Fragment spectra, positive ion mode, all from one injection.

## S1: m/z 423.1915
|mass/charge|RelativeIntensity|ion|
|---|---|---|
|143.091|22||
|207.795|22||
|315.753|23||
|335.137|22||
|353.149|172|C20H21N2O4+|
|376.139|54||
|405.180|999|C24H25N2O4+|
|423.190|432|precursor|
Which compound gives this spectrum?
Likely formula C24H26N2O5 ([M+H]+, ion C24H27N2O5+). Confidence 0.80. tR 39.7 min.

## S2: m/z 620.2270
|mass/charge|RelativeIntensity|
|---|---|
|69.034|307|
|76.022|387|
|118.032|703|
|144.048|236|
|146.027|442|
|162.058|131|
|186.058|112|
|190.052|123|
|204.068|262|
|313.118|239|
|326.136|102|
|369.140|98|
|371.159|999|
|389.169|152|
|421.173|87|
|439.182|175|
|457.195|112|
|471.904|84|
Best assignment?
Not annotated. tR 39.9 min.

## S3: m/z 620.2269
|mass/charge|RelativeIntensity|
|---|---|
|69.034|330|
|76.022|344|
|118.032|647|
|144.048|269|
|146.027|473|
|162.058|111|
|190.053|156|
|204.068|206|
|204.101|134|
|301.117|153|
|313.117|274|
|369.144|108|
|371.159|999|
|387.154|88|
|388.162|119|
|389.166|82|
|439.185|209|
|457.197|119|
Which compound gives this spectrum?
No annotation. tR 40.0 min.

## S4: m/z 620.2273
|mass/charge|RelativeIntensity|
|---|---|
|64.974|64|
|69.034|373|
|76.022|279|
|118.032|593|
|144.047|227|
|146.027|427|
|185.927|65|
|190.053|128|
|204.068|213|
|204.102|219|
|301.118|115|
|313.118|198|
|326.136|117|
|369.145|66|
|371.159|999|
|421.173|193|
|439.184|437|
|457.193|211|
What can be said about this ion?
No annotation. tR 40.1 min.

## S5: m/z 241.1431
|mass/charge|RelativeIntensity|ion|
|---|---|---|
|55.055|243|C4H7+|
|67.055|155|C5H7+|
|69.070|84|C5H9+|
|71.050|183|C4H7O+|
|83.086|182|C6H11+|
|97.101|318|C7H13+|
|99.044|97|C5H7O2+|
|107.086|370|C8H11+|
|117.054|176|C5H9O3+|
|125.096|529|C8H13O+|
|143.033|307|C6H7O4+|
|153.054|148|C8H9O3+|
|169.075|155||
|171.065|117|C8H11O4+|
|199.133|97|C11H19O3+|
|214.122|138||
|223.132|142|C13H19O3+|
|241.142|999|precursor|
Best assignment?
Composition C13H21O4+; not identified further. Confidence 0.99. tR 40.5 min.

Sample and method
Sample origin: Streptomyces coelicolor
Mass spectrometer: Diones UltiMate 3000
Preparation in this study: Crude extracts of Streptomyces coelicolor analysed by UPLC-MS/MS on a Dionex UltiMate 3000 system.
Project: Streptomyces data August 2019
